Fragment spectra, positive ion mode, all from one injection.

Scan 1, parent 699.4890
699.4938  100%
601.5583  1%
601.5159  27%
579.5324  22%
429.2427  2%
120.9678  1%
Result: Ion C37H73NaO8P+, likely [M+Na]+ of C37H73O8P; structure open. Likely class: Glycerophospholipids. Retention time: 691 s.
Peaks: m/z 579.5324 C35H72NaO4+; m/z 601.5159 C37H70NaO4+; m/z 699.4938 precursor

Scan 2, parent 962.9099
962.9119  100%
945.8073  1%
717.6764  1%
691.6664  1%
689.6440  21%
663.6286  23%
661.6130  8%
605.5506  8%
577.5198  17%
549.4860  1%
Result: Level 3: TG 58:1 | C61H116O6 | [M+NH4]+. Retention time: 693 s.
Peaks: m/z 549.4860 C35H65O4+; m/z 577.5198 C37H69O4+; m/z 605.5506 C39H73O4+; m/z 661.6130 C43H81O4+; m/z 663.6286 C43H83O4+; m/z 689.6440 C45H85O4+; m/z 717.6764 C47H89O4+; m/z 962.9119 precursor

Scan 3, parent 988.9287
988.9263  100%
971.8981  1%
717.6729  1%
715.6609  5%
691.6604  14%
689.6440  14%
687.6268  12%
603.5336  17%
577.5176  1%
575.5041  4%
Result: [M+NH4]+ of TG 60:2, C63H118O6 (rule-based lipid annotation). Retention time: 695 s.
Peaks: m/z 575.5041 C37H67O4+; m/z 577.5176 C37H69O4+; m/z 603.5336 C39H71O4+; m/z 687.6268 C45H83O4+; m/z 689.6440 C45H85O4+; m/z 691.6604 C45H87O4+; m/z 715.6609 C47H87O4+; m/z 971.8981 C63H119O6+; m/z 988.9263 precursor

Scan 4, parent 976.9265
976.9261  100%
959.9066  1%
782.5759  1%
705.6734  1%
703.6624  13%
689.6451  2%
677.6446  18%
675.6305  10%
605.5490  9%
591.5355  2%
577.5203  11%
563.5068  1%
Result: Level 3: TG 59:1 | C62H118O6 | [M+NH4]+. Only the total of carbons and double bonds is known. Retention time: 700 s.
Peaks: m/z 577.5203 C37H69O4+; m/z 591.5355 C38H71O4+; m/z 605.5490 C39H73O4+; m/z 675.6305 C44H83O4+; m/z 677.6446 C44H85O4+; m/z 689.6451 C45H85O4+; m/z 703.6624 C46H87O4+; m/z 705.6734 C46H89O4+; m/z 976.9261 precursor

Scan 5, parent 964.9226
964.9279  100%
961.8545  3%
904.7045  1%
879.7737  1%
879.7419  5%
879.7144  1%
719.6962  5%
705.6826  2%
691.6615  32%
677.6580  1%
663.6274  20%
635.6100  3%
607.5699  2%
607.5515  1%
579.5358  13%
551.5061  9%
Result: Lipid: TG 58:0 (C61H118O6, [M+NH4]+). Retention time: 709 s.
Peaks: m/z 551.5061 C35H67O4+; m/z 579.5358 C37H71O4+; m/z 607.5699 C39H75O4+; m/z 663.6274 C43H83O4+; m/z 691.6615 C45H87O4+; m/z 719.6962 C47H91O4+; m/z 964.9279 precursor

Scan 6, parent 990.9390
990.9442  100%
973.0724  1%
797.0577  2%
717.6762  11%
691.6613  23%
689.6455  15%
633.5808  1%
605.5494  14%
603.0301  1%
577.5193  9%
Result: Lipid: TG 60:1 (C63H120O6, [M+NH4]+). Only the total of carbons and double bonds is known. Retention time: 710 s.
Peaks: m/z 577.5193 C37H69O4+; m/z 605.5494 C39H73O4+; m/z 689.6455 C45H85O4+; m/z 691.6613 C45H87O4+; m/z 717.6762 C47H89O4+; m/z 990.9442 precursor

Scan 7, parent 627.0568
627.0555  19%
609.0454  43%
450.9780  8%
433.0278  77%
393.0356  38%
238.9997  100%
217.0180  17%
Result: Formula C20H24BrFN4O13 ([M+H]+), rings plus double bonds: 10. No structure assigned. Retention time: 716 s.
Peaks: m/z 609.0454 C20H23BrFN4O12+; m/z 627.0555 precursor

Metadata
Sample origin: Homo sapiens
Sample: material: plasma; method: QTOF positive mode
Study: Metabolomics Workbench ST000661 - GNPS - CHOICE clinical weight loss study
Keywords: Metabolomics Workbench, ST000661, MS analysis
